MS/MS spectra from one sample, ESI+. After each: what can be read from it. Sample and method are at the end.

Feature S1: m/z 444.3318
strong (>30%): 57.0701 [C4H9+] 89.0599 121.0649 [C8H9O+] 133.0859 165.0910 [C10H13O2+] 315.1804 [C16H27O6+] 427.3050 [C24H43O6+ (NH3 lost)]
medium (5-30%): 74.0965 93.0701 [C7H9+] 147.0805 [C10H11O+] 177.1122 209.1172 [C12H17O3+] 233.1901 [C16H25O+] 277.2162
weak (<5%): 87.0443 130.1587 149.0962 227.1280 [C12H19O4+] 271.1540 321.2422 444.3329 [precursor]
Call: Ion formula C24H46NO6+; adduct and structure open. Class: Benzene and substituted derivatives. Estimated probability 1.00. Elutes at 7.4 min.

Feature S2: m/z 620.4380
strong (>30%): 57.0701 [C4H9+] 89.0599 [C4H9O2+] 133.0859 [C6H13O3+] 277.2163 [C18H29O2+]
medium (5-30%): 87.0442 [C4H7O2+] 121.0649 [C8H9O+] 131.0703 [C6H11O3+] 147.0804 [C10H11O+] 165.0909 [C10H13O2+] 177.1121 [C8H17O4+] 209.1170 [C12H17O3+] 233.1901 [C16H25O+] 321.2427 [C20H33O3+] 491.2845 [C24H43O10+] 603.4100 [C32H59O10+ (NH3 lost)] 620.4371 [precursor]
weak (<5%): 130.1591 149.0960 [C10H13O+] 175.0965 [C8H15O4+] 191.1065 [C12H15O2+] 221.1384 [C10H21O5+] 259.2058 [C18H27O+]
Call: Level 3: related to the [M+NH4]+ ion of Nonoxynol-9, CCCCCCCCCc1ccc(OCCOCCOCCOCCOCCOCCOCCOCCOCCO)cc1, with -CH2 (-14.0157 Da). Formula C32H58O10, [M+NH4]+. Most simply one CH2 fewer (demethylated form or lower homolog), position undetermined. The link is tentative. Elutes at 7.4 min.

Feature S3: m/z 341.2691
strong (>30%): 71.0492 [C4H7O+] 81.0700 [C6H9+] 83.0492 [C5H7O+] 93.0702 [C7H9+] 95.0858 [C7H11+] 107.0857 [C8H11+] 109.1013 [C8H13+] 119.0857 [C9H11+] 121.1012 [C9H13+] 123.1168 [C9H15+] 135.1168 [C10H15+] 137.1325 [C10H17+] 149.1326 [C11H17+] 155.1066 [C9H15O2+] 169.1221 [C10H17O2+] 177.1636 [C13H21+] 181.1222 [C11H17O2+] 189.1636 203.1794 293.2477 [C19H33O2+ (CH4O2 lost)] 305.2477 [C20H33O2+ (2 H2O lost)] 323.2593 [C20H35O3+ (H2O lost)]
Call: Ion C20H37O4+, likely [M+H]+ of C20H36O4; structure open. Estimated probability 0.93. Elutes at 7.4 min.

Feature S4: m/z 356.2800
strong (>30%): 57.0701 [C4H9+] 121.0649 [C8H9O+] 165.0909 [C10H13O2+] 227.1278 [C12H19O4+]
medium (5-30%): 74.0965 89.0598 109.1014 [C8H13+] 133.0859 139.0753 [C8H11O2+] 293.2475 [C19H33O2+ (CH5NO2 lost)] 303.2315 [C20H31O2+ (2 H2O + NH3 lost)] 321.2426 [C20H33O3+ (H2O + NH3 lost)] 339.2535 [C20H35O4+ (NH3 lost)]
weak (<5%): 93.0701 [C7H9+] 95.0858 [C7H11+] 121.1014 123.1169 [C9H15+] 135.1163 145.1013 [C11H13+] 217.1947 275.2371 [C19H31O+ (CH7NO3 lost)] 279.2310 [C18H31O2+ (C2H7NO2 lost)]
Call: Ion formula C20H38NO4+; adduct and structure open. Estimated probability 1.00. Elutes at 7.4 min.

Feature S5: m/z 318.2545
strong (>30%): 58.0654 [C3H8N+] 72.0808 [C4H10N+] 318.2542 [precursor]
medium (5-30%): 74.0965 [C4H12N+]
weak (<5%): 73.0886 86.0968 97.0650 229.1699
Call: Ion formula C19H32N3O+; adduct and structure open. Estimated probability 0.97. Elutes at 7.4 min.

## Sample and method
Study organism: Cyanobacteria
Acquired on: Q Exactive
Preparation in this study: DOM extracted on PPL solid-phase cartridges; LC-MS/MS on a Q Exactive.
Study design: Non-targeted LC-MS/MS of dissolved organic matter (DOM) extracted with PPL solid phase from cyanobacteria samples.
Material: dissolved organic matter PPL extract
Extract: PPL solid phase extraction
Title: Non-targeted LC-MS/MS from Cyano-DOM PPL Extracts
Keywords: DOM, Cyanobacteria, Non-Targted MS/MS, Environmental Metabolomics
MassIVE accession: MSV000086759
